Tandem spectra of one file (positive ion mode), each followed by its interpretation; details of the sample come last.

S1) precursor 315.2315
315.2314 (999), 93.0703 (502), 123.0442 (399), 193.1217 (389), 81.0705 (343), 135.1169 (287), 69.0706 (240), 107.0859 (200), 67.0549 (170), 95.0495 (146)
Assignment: Ion C21H31O2+, likely [M+H]+ of C21H30O2; structure open. It comes off at 271 s.
Ranked candidates for C21H30O2 [M+H]+: delta9-Tetrahydrocannabinol, CCCCCc1cc(O)c2c(c1)OC(C)(C)C1CCC(C)=CC21, p=0.16; Cannabidiol, C=C(C)C1CCC(C)=CC1c1c(O)cc(CCCCC)cc1O, p=0.14; C=C(C)C1CC(C)C=CC1c1c(O)cc(CCCCC)cc1O, p=0.04; C=C(C)C1CCC=C(C)C1c1c(O)cc(CCCCC)cc1O, p=0.04; not listed, p=0.62
Annotated peaks: 315.2314 = C21H31O2+ (precursor); 193.1217 = C12H17O2+; 135.1169 = C10H15+; 123.0442 = C7H7O2+; 107.0859 = C8H11+; 95.0495 = C6H7O+; 93.0703 = C7H9+; 81.0705 = C6H9+; 69.0706 = C5H9+; 67.0549 = C5H7+

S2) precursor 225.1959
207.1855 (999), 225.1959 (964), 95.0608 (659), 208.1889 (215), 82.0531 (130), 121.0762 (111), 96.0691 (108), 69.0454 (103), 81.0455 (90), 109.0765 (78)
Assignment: Ion C13H25N2O+, likely [M+H]+ of C13H24N2O; structure open. It comes off at 273 s.
Ranked candidates for C13H24N2O [M+H]+: 1-(1H-imidazol-2-yl)decan-1-ol, CCCCCCCCCC(O)c1ncc[nH]1, p=0.31; not listed, p=0.69
Annotated peaks: 225.1959 = C13H25N2O+ (precursor); 207.1855 = C13H23N2+ (H2O lost); 121.0762 = C7H9N2+; 109.0765 = C6H9N2+; 95.0608 = C5H7N2+; 81.0455 = C4H5N2+; 69.0454 = C3H5N2+

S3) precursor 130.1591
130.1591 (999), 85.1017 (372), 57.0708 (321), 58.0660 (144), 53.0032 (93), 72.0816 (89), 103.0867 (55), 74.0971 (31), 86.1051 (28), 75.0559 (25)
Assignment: Ion formula C8H20N+; adduct and structure open. It comes off at 272 s.
Annotated peaks: 130.1591 = C8H20N+ (precursor); 85.1017 = C6H13+ (C2H7N lost); 74.0971 = C4H12N+ (C4H8 lost); 72.0816 = C4H10N+ (C4H10 lost); 58.0660 = C3H8N+ (C5H12 lost); 57.0708 = C4H9+ (C4H11N lost)

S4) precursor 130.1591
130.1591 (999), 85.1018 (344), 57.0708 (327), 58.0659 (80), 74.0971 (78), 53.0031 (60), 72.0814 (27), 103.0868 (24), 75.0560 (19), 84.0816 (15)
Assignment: Ion formula C8H20N+; adduct and structure open. Likely class: Organonitrogen compounds. It comes off at 266 s.
Annotated peaks: 130.1591 = C8H20N+ (precursor); 85.1018 = C6H13+ (C2H7N lost); 74.0971 = C4H12N+ (C4H8 lost); 72.0814 = C4H10N+ (C4H10 lost); 58.0659 = C3H8N+ (C5H12 lost); 57.0708 = C4H9+ (C4H11N lost)

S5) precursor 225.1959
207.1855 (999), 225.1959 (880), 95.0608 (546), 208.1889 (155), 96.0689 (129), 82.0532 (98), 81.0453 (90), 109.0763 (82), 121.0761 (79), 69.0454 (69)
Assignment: Ion C13H25N2O+, likely [M+H]+ of C13H24N2O; structure open. It comes off at 269 s.
Ranked candidates for C13H24N2O [M+H]+: 1-(1H-imidazol-2-yl)decan-1-ol, CCCCCCCCCC(O)c1ncc[nH]1, p=0.31; not listed, p=0.69
Annotated peaks: 225.1959 = C13H25N2O+ (precursor); 207.1855 = C13H23N2+ (H2O lost); 121.0761 = C7H9N2+; 109.0763 = C6H9N2+; 95.0608 = C5H7N2+; 81.0453 = C4H5N2+; 69.0454 = C3H5N2+

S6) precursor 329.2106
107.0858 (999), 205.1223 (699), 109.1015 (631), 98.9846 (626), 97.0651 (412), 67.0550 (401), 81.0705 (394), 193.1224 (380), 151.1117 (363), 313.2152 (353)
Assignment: Ion formula C21H29O3+; adduct and structure open. It comes off at 271 s.
Annotated peaks: 205.1223 = C13H17O2+; 193.1224 = C12H17O2+; 151.1117 = C10H15O+; 109.1015 = C8H13+; 107.0858 = C8H11+; 97.0651 = C6H9O+; 81.0705 = C6H9+; 67.0550 = C5H7+

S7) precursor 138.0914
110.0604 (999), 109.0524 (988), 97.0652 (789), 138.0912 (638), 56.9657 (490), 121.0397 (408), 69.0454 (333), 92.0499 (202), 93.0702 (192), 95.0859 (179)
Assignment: Ion formula C8H12NO+; adduct and structure open. It comes off at 261 s.
Annotated peaks: 138.0912 = C8H12NO+ (precursor); 110.0604 = C6H8NO+ (C2H4 lost); 109.0524 = C6H7NO+•; 97.0652 = C6H9O+ (C2H3N lost); 95.0859 = C7H11+ (HNCO lost); 93.0702 = C7H9+ (CH3NO lost); 92.0499 = C6H6N+ (C2H6O lost)

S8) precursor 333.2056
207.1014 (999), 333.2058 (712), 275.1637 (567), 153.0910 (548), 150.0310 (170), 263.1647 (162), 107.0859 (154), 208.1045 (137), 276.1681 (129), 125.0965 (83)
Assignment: Ion C20H29O4+, likely [M+H]+ of C20H28O4; structure open. Likely class: Benzopyrans. It comes off at 275 s.
Ranked candidates for C20H28O4 [M+H]+: Cannabichromanon, CCCCCc1cc(O)c2c(c1)OC(C)(C)C(CCC(C)=O)C2=O, p=0.53; not listed, p=0.47
Annotated peaks: 333.2058 = C20H29O4+ (precursor); 275.1637 = C17H23O3+ (C3H6O lost); 263.1647 = C16H23O3+ (C4H6O lost); 207.1014 = C12H15O3+; 153.0910 = C9H13O2+; 150.0310 = C8H6O3+•; 125.0965 = C8H13O+; 107.0859 = C8H11+

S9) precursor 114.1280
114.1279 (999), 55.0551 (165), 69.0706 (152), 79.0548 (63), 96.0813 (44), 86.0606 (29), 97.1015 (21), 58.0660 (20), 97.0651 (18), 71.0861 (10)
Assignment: Ion C7H16N+, likely [M+H]+ of C7H15N; structure open. It comes off at 251 s.
Ranked candidates for C7H15N [M+H]+: Azocane, C1CCCNCCC1, p=0.11; 2,6-Dimethylpiperidine, CC1CCCC(C)N1, p=0.05; 2-ethylpiperidine, CCC1CCCCN1, p=0.05; 2,4-dimethylpiperidine, CC1CCNC(C)C1, p=0.04; not listed, p=0.75
Annotated peaks: 114.1279 = C7H16N+ (precursor); 97.1015 = C7H13+ (NH3 lost); 71.0861 = C5H11+ (C2H5N lost); 69.0706 = C5H9+ (C2H7N lost); 58.0660 = C3H8N+ (C4H8 lost); 55.0551 = C4H7+ (C3H9N lost)

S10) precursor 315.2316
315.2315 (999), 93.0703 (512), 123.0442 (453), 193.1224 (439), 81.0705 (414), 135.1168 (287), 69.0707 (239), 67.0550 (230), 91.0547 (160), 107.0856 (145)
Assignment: Ion C21H31O2+, likely [M+H]+ of C21H30O2; structure open. It comes off at 262 s.
Ranked candidates for C21H30O2 [M+H]+: delta9-Tetrahydrocannabinol, CCCCCc1cc(O)c2c(c1)OC(C)(C)C1CCC(C)=CC21, p=0.16; Cannabidiol, C=C(C)C1CCC(C)=CC1c1c(O)cc(CCCCC)cc1O, p=0.14; C=C(C)C1CC(C)C=CC1c1c(O)cc(CCCCC)cc1O, p=0.04; C=C(C)C1CCC=C(C)C1c1c(O)cc(CCCCC)cc1O, p=0.04; not listed, p=0.62
Annotated peaks: 315.2315 = C21H31O2+ (precursor); 193.1224 = C12H17O2+; 135.1168 = C10H15+; 123.0442 = C7H7O2+; 107.0856 = C8H11+; 93.0703 = C7H9+; 91.0547 = C7H7+; 81.0705 = C6H9+; 69.0707 = C5H9+; 67.0550 = C5H7+

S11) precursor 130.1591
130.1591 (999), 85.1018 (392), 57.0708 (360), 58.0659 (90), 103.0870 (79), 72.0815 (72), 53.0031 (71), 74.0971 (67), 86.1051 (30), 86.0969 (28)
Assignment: Ion formula C8H20N+; adduct and structure open. It comes off at 262 s.
Annotated peaks: 130.1591 = C8H20N+ (precursor); 86.0969 = C5H12N+ (C3H8 lost); 85.1018 = C6H13+ (C2H7N lost); 74.0971 = C4H12N+ (C4H8 lost); 72.0815 = C4H10N+ (C4H10 lost); 58.0659 = C3H8N+ (C5H12 lost); 57.0708 = C4H9+ (C4H11N lost)

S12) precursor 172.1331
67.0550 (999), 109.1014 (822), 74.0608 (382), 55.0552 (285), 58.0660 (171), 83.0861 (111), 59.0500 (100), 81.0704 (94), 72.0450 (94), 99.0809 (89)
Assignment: Ion formula C9H18NO2+; adduct and structure open. It comes off at 267 s.
Annotated peaks: 109.1014 = C8H13+ (CH5NO2 lost); 99.0809 = C6H11O+ (C3H7NO lost); 83.0861 = C6H11+ (C3H7NO2 lost); 81.0704 = C6H9+ (C3H9NO2 lost); 67.0550 = C5H7+; 59.0500 = C3H7O+; 55.0552 = C4H7+

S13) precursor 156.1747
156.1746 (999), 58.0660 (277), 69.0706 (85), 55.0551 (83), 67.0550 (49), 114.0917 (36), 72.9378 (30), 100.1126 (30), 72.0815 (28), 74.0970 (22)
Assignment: Ion formula C10H22N+; adduct and structure open. It comes off at 259 s.
Annotated peaks: 156.1746 = C10H22N+ (precursor); 100.1126 = C6H14N+ (C4H8 lost); 74.0970 = C4H12N+ (C6H10 lost); 72.0815 = C4H10N+ (C6H12 lost); 69.0706 = C5H9+ (C5H13N lost); 67.0550 = C5H7+ (C5H15N lost); 58.0660 = C3H8N+ (C7H14 lost); 55.0551 = C4H7+

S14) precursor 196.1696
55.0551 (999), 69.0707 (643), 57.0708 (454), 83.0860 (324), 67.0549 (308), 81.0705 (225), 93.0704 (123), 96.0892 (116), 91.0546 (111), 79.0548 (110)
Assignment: Ion formula C12H22NO+; adduct and structure open. It comes off at 267 s.
Annotated peaks: 93.0704 = C7H9+; 91.0546 = C7H7+; 83.0860 = C6H11+; 81.0705 = C6H9+; 79.0548 = C6H7+; 69.0707 = C5H9+; 67.0549 = C5H7+; 57.0708 = C4H9+; 55.0551 = C4H7+

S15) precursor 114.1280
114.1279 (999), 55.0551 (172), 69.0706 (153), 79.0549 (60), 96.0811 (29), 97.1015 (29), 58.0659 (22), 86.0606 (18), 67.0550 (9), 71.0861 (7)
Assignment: Ion C7H16N+, likely [M+H]+ of C7H15N; structure open. It comes off at 270 s.
Ranked candidates for C7H15N [M+H]+: Azocane, C1CCCNCCC1, p=0.11; 2,6-Dimethylpiperidine, CC1CCCC(C)N1, p=0.05; 2-ethylpiperidine, CCC1CCCCN1, p=0.05; 2,4-dimethylpiperidine, CC1CCNC(C)C1, p=0.04; not listed, p=0.75
Annotated peaks: 114.1279 = C7H16N+ (precursor); 97.1015 = C7H13+ (NH3 lost); 71.0861 = C5H11+ (C2H5N lost); 69.0706 = C5H9+ (C2H7N lost); 58.0659 = C3H8N+ (C4H8 lost); 55.0551 = C4H7+ (C3H9N lost)

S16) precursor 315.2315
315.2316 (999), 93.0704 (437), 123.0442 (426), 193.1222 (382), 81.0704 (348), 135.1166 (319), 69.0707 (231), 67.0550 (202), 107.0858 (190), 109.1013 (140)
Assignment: Ion C21H31O2+, likely [M+H]+ of C21H30O2; structure open. It comes off at 276 s.
Ranked candidates for C21H30O2 [M+H]+: delta9-Tetrahydrocannabinol, CCCCCc1cc(O)c2c(c1)OC(C)(C)C1CCC(C)=CC21, p=0.16; Cannabidiol, C=C(C)C1CCC(C)=CC1c1c(O)cc(CCCCC)cc1O, p=0.14; C=C(C)C1CC(C)C=CC1c1c(O)cc(CCCCC)cc1O, p=0.04; C=C(C)C1CCC=C(C)C1c1c(O)cc(CCCCC)cc1O, p=0.04; not listed, p=0.62
Annotated peaks: 315.2316 = C21H31O2+ (precursor); 193.1222 = C12H17O2+; 135.1166 = C10H15+; 123.0442 = C7H7O2+; 109.1013 = C8H13+; 107.0858 = C8H11+; 93.0704 = C7H9+; 81.0704 = C6H9+; 69.0707 = C5H9+; 67.0550 = C5H7+

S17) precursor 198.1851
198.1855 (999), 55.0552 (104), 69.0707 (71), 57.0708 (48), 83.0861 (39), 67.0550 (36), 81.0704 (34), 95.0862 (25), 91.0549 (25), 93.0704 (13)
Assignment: Ion C12H24NO+, likely [M+H]+ of C12H23NO; structure open. It comes off at 258 s.
Annotated peaks: 198.1855 = C12H24NO+ (precursor); 95.0862 = C7H11+; 93.0704 = C7H9+; 91.0549 = C7H7+; 83.0861 = C6H11+; 81.0704 = C6H9+; 69.0707 = C5H9+; 67.0550 = C5H7+; 57.0708 = C4H9+; 55.0552 = C4H7+

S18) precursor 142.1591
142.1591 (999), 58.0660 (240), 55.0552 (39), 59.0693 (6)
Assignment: Ion formula C9H20N+; adduct and structure open. It comes off at 270 s.
Ranked candidates for C9H20N [M]+: 1,1-dimethyl-2-propylpyrrolidin-1-ium, CCCC1CCC[N+]1(C)C, p=0.16; 1,1,2,2,3-pentamethylpyrrolidin-1-ium, CC1CC[N+](C)(C)C1(C)C, p=0.07; 1,1,3,5-tetramethylpiperidin-1-ium, CC1CC(C)C[N+](C)(C)C1, p=0.07; not listed, p=0.70
Annotated peaks: 142.1591 = C9H20N+ (precursor); 58.0660 = C3H8N+ (C6H12 lost); 55.0552 = C4H7+ (C5H13N lost)

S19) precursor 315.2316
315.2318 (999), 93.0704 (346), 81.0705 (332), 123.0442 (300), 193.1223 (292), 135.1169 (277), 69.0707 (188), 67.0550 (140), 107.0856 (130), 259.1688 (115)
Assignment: Ion C21H31O2+, likely [M+H]+ of C21H30O2; structure open. It comes off at 267 s.
Ranked candidates for C21H30O2 [M+H]+: delta9-Tetrahydrocannabinol, CCCCCc1cc(O)c2c(c1)OC(C)(C)C1CCC(C)=CC21, p=0.16; Cannabidiol, C=C(C)C1CCC(C)=CC1c1c(O)cc(CCCCC)cc1O, p=0.14; C=C(C)C1CC(C)C=CC1c1c(O)cc(CCCCC)cc1O, p=0.04; C=C(C)C1CCC=C(C)C1c1c(O)cc(CCCCC)cc1O, p=0.04; not listed, p=0.62
Annotated peaks: 315.2318 = C21H31O2+ (precursor); 259.1688 = C17H23O2+ (C4H8 lost); 193.1223 = C12H17O2+; 135.1169 = C10H15+; 123.0442 = C7H7O2+; 107.0856 = C8H11+; 93.0704 = C7H9+; 81.0705 = C6H9+; 69.0707 = C5H9+; 67.0550 = C5H7+

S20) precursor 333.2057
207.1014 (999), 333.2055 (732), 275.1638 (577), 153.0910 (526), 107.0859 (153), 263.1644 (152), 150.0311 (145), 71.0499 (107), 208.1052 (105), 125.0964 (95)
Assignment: Ion C20H29O4+, likely [M+H]+ of C20H28O4; structure open. It comes off at 265 s.
Ranked candidates for C20H28O4 [M+H]+: Cannabichromanon, CCCCCc1cc(O)c2c(c1)OC(C)(C)C(CCC(C)=O)C2=O, p=0.53; not listed, p=0.47
Annotated peaks: 333.2055 = C20H29O4+ (precursor); 275.1638 = C17H23O3+ (C3H6O lost); 263.1644 = C16H23O3+ (C4H6O lost); 207.1014 = C12H15O3+; 153.0910 = C9H13O2+; 150.0311 = C8H6O3+•; 125.0964 = C8H13O+; 107.0859 = C8H11+; 71.0499 = C4H7O+

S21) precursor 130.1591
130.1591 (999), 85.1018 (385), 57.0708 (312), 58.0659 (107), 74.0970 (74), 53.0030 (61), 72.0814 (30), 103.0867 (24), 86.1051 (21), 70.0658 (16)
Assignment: Ion formula C8H20N+; adduct and structure open. It comes off at 276 s.
Annotated peaks: 130.1591 = C8H20N+ (precursor); 85.1018 = C6H13+ (C2H7N lost); 74.0970 = C4H12N+ (C4H8 lost); 72.0814 = C4H10N+ (C4H10 lost); 58.0659 = C3H8N+ (C5H12 lost); 57.0708 = C4H9+ (C4H11N lost)

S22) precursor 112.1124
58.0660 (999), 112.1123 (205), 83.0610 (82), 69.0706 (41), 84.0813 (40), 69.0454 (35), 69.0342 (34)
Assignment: Ion formula C7H14N+; adduct and structure open. It comes off at 274 s.
Ranked candidates for C7H14N [M]+: 1,1-dimethyl-3,6-dihydro-2H-pyridin-1-ium, C[N+]1(C)CC=CCC1, p=0.41; C=CC1CC[N+]1(C)C (in silico), p=0.03; not listed, p=0.56
Annotated peaks: 112.1123 = C7H14N+ (precursor); 69.0706 = C5H9+ (C2H5N lost); 58.0660 = C3H8N+ (C4H6 lost)

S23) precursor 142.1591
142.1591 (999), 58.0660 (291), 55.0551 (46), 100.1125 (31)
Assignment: Ion formula C9H20N+; adduct and structure open. It comes off at 256 s.
Annotated peaks: 142.1591 = C9H20N+ (precursor); 100.1125 = C6H14N+ (C3H6 lost); 58.0660 = C3H8N+ (C6H12 lost); 55.0551 = C4H7+ (C5H13N lost)

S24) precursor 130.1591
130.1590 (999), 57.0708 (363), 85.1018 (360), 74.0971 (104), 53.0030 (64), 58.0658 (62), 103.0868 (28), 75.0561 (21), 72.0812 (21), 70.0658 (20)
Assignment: Ion formula C8H20N+; adduct and structure open. Likely class: Organonitrogen compounds. It comes off at 257 s.
Annotated peaks: 130.1590 = C8H20N+ (precursor); 85.1018 = C6H13+ (C2H7N lost); 74.0971 = C4H12N+ (C4H8 lost); 72.0812 = C4H10N+ (C4H10 lost); 58.0658 = C3H8N+ (C5H12 lost); 57.0708 = C4H9+ (C4H11N lost)

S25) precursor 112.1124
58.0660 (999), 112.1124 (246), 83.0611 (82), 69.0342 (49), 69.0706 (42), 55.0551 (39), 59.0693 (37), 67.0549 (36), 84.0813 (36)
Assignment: Ion formula C7H14N+; adduct and structure open. It comes off at 251 s.
Ranked candidates for C7H14N [M]+: 1,1-dimethyl-3,6-dihydro-2H-pyridin-1-ium, C[N+]1(C)CC=CCC1, p=0.41; C=CC1CC[N+]1(C)C (in silico), p=0.03; not listed, p=0.56
Annotated peaks: 112.1124 = C7H14N+ (precursor); 69.0706 = C5H9+ (C2H5N lost); 58.0660 = C3H8N+ (C4H6 lost)

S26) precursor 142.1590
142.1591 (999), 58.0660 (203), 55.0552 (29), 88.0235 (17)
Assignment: Ion formula C9H20N+; adduct and structure open. It comes off at 252 s.
Annotated peaks: 142.1591 = C9H20N+ (precursor); 58.0660 = C3H8N+ (C6H12 lost); 55.0552 = C4H7+ (C5H13N lost)

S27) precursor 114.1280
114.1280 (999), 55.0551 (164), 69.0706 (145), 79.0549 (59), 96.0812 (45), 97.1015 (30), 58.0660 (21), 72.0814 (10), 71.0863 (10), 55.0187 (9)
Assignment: Ion C7H16N+, likely [M+H]+ of C7H15N; structure open. It comes off at 260 s.
Ranked candidates for C7H15N [M+H]+: Azocane, C1CCCNCCC1, p=0.11; 2,6-Dimethylpiperidine, CC1CCCC(C)N1, p=0.05; 2-ethylpiperidine, CCC1CCCCN1, p=0.05; 2,4-dimethylpiperidine, CC1CCNC(C)C1, p=0.04; not listed, p=0.75
Annotated peaks: 114.1280 = C7H16N+ (precursor); 97.1015 = C7H13+ (NH3 lost); 72.0814 = C4H10N+ (C3H6 lost); 71.0863 = C5H11+ (C2H5N lost); 69.0706 = C5H9+ (C2H7N lost); 58.0660 = C3H8N+ (C4H8 lost); 55.0551 = C4H7+ (C3H9N lost)

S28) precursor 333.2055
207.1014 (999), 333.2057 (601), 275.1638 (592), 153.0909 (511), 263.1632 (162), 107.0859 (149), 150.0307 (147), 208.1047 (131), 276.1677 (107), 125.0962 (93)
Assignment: Ion C20H29O4+, likely [M+H]+ of C20H28O4; structure open. It comes off at 255 s.
Ranked candidates for C20H28O4 [M+H]+: Cannabichromanon, CCCCCc1cc(O)c2c(c1)OC(C)(C)C(CCC(C)=O)C2=O, p=0.53; not listed, p=0.47
Annotated peaks: 333.2057 = C20H29O4+ (precursor); 275.1638 = C17H23O3+ (C3H6O lost); 207.1014 = C12H15O3+; 153.0909 = C9H13O2+; 150.0307 = C8H6O3+•; 125.0962 = C8H13O+; 107.0859 = C8H11+

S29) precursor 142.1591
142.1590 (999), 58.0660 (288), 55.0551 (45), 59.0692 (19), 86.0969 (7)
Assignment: Ion formula C9H20N+; adduct and structure open. It comes off at 261 s.
Ranked candidates for C9H20N [M]+: 1,1-dimethyl-2-propylpyrrolidin-1-ium, CCCC1CCC[N+]1(C)C, p=0.16; 1,1,2,2,3-pentamethylpyrrolidin-1-ium, CC1CC[N+](C)(C)C1(C)C, p=0.07; 1,1,3,5-tetramethylpiperidin-1-ium, CC1CC(C)C[N+](C)(C)C1, p=0.07; not listed, p=0.70
Annotated peaks: 142.1590 = C9H20N+ (precursor); 58.0660 = C3H8N+ (C6H12 lost); 55.0551 = C4H7+ (C5H13N lost)

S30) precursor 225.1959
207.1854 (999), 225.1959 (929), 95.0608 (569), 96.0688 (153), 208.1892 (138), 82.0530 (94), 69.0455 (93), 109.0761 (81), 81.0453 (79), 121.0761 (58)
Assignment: Ion C13H25N2O+, likely [M+H]+ of C13H24N2O; structure open. It comes off at 251 s.
Ranked candidates for C13H24N2O [M+H]+: 1-(1H-imidazol-2-yl)decan-1-ol, CCCCCCCCCC(O)c1ncc[nH]1, p=0.31; not listed, p=0.69
Annotated peaks: 225.1959 = C13H25N2O+ (precursor); 207.1854 = C13H23N2+ (H2O lost); 121.0761 = C7H9N2+; 109.0761 = C6H9N2+; 95.0608 = C5H7N2+; 81.0453 = C4H5N2+; 69.0455 = C3H5N2+

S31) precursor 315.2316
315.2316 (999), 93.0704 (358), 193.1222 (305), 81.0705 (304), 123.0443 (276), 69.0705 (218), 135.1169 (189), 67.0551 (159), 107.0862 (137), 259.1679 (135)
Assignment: Ion C21H31O2+, likely [M+H]+ of C21H30O2; structure open. It comes off at 257 s.
Ranked candidates for C21H30O2 [M+H]+: delta9-Tetrahydrocannabinol, CCCCCc1cc(O)c2c(c1)OC(C)(C)C1CCC(C)=CC21, p=0.16; Cannabidiol, C=C(C)C1CCC(C)=CC1c1c(O)cc(CCCCC)cc1O, p=0.14; C=C(C)C1CC(C)C=CC1c1c(O)cc(CCCCC)cc1O, p=0.04; C=C(C)C1CCC=C(C)C1c1c(O)cc(CCCCC)cc1O, p=0.04; not listed, p=0.62
Annotated peaks: 315.2316 = C21H31O2+ (precursor); 193.1222 = C12H17O2+; 135.1169 = C10H15+; 123.0443 = C7H7O2+; 107.0862 = C8H11+; 93.0704 = C7H9+; 81.0705 = C6H9+; 69.0705 = C5H9+; 67.0551 = C5H7+

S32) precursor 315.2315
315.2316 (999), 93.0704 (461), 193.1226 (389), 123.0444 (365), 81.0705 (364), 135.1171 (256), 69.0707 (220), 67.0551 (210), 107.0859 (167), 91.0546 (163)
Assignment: Ion C21H31O2+, likely [M+H]+ of C21H30O2; structure open. It comes off at 253 s.
Ranked candidates for C21H30O2 [M+H]+: delta9-Tetrahydrocannabinol, CCCCCc1cc(O)c2c(c1)OC(C)(C)C1CCC(C)=CC21, p=0.16; Cannabidiol, C=C(C)C1CCC(C)=CC1c1c(O)cc(CCCCC)cc1O, p=0.14; C=C(C)C1CC(C)C=CC1c1c(O)cc(CCCCC)cc1O, p=0.04; C=C(C)C1CCC=C(C)C1c1c(O)cc(CCCCC)cc1O, p=0.04; not listed, p=0.62
Annotated peaks: 315.2316 = C21H31O2+ (precursor); 193.1226 = C12H17O2+; 135.1171 = C10H15+; 123.0444 = C7H7O2+; 107.0859 = C8H11+; 93.0704 = C7H9+; 91.0546 = C7H7+; 81.0705 = C6H9+; 69.0707 = C5H9+; 67.0551 = C5H7+

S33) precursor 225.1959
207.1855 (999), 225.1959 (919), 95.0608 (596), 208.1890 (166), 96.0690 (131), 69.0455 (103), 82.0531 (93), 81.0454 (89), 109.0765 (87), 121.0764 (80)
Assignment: Ion C13H25N2O+, likely [M+H]+ of C13H24N2O; structure open. It comes off at 260 s.
Ranked candidates for C13H24N2O [M+H]+: 1-(1H-imidazol-2-yl)decan-1-ol, CCCCCCCCCC(O)c1ncc[nH]1, p=0.31; not listed, p=0.69
Annotated peaks: 225.1959 = C13H25N2O+ (precursor); 207.1855 = C13H23N2+ (H2O lost); 121.0764 = C7H9N2+; 109.0765 = C6H9N2+; 95.0608 = C5H7N2+; 81.0454 = C4H5N2+; 69.0455 = C3H5N2+

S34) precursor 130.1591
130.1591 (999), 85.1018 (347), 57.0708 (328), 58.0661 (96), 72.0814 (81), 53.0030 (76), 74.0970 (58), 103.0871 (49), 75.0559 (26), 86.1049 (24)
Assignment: Ion formula C8H20N+; adduct and structure open. Likely class: Organonitrogen compounds. It comes off at 252 s.
Annotated peaks: 130.1591 = C8H20N+ (precursor); 85.1018 = C6H13+ (C2H7N lost); 74.0970 = C4H12N+ (C4H8 lost); 72.0814 = C4H10N+ (C4H10 lost); 58.0661 = C3H8N+ (C5H12 lost); 57.0708 = C4H9+ (C4H11N lost)

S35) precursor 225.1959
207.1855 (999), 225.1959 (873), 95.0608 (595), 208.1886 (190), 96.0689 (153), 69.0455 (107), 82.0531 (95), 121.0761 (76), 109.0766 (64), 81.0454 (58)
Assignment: Ion C13H25N2O+, likely [M+H]+ of C13H24N2O; structure open. It comes off at 253 s.
Ranked candidates for C13H24N2O [M+H]+: 1-(1H-imidazol-2-yl)decan-1-ol, CCCCCCCCCC(O)c1ncc[nH]1, p=0.31; not listed, p=0.69
Annotated peaks: 225.1959 = C13H25N2O+ (precursor); 207.1855 = C13H23N2+ (H2O lost); 121.0761 = C7H9N2+; 109.0766 = C6H9N2+; 95.0608 = C5H7N2+; 81.0454 = C4H5N2+; 69.0455 = C3H5N2+

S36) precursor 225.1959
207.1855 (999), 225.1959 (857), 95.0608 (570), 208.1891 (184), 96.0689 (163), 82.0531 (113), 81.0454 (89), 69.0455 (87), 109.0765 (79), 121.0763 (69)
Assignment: Ion C13H25N2O+, likely [M+H]+ of C13H24N2O; structure open. It comes off at 263 s.
Ranked candidates for C13H24N2O [M+H]+: 1-(1H-imidazol-2-yl)decan-1-ol, CCCCCCCCCC(O)c1ncc[nH]1, p=0.31; not listed, p=0.69
Annotated peaks: 225.1959 = C13H25N2O+ (precursor); 207.1855 = C13H23N2+ (H2O lost); 121.0763 = C7H9N2+; 109.0765 = C6H9N2+; 95.0608 = C5H7N2+; 81.0454 = C4H5N2+; 69.0455 = C3H5N2+

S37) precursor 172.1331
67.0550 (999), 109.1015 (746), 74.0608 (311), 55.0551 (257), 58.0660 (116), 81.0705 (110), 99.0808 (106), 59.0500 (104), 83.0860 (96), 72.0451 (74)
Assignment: Ion formula C9H18NO2+; adduct and structure open. It comes off at 258 s.
Annotated peaks: 109.1015 = C8H13+ (CH5NO2 lost); 99.0808 = C6H11O+ (C3H7NO lost); 83.0860 = C6H11+ (C3H7NO2 lost); 81.0705 = C6H9+ (C3H9NO2 lost); 67.0550 = C5H7+; 59.0500 = C3H7O+; 55.0551 = C4H7+

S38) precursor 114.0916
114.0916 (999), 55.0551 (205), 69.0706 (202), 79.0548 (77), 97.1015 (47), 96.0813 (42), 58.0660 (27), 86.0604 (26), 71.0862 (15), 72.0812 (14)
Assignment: Ion formula C6H12NO+; adduct and structure open. It comes off at 259 s.
Annotated peaks: 114.0916 = C6H12NO+ (precursor); 96.0813 = C6H10N+ (H2O lost); 86.0604 = C4H8NO+ (C2H4 lost); 79.0548 = C6H7+ (H2O + NH3 lost); 72.0812 = C4H10N+ (C2H2O lost); 71.0862 = C5H11+ (HNCO lost); 69.0706 = C5H9+ (CH3NO lost); 58.0660 = C3H8N+ (C3H4O lost); 55.0551 = C4H7+ (C2H5NO lost)

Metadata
Study organism: Water
Material: drinking water passive sampler extract
Method: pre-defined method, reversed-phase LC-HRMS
Tags: Network
Repository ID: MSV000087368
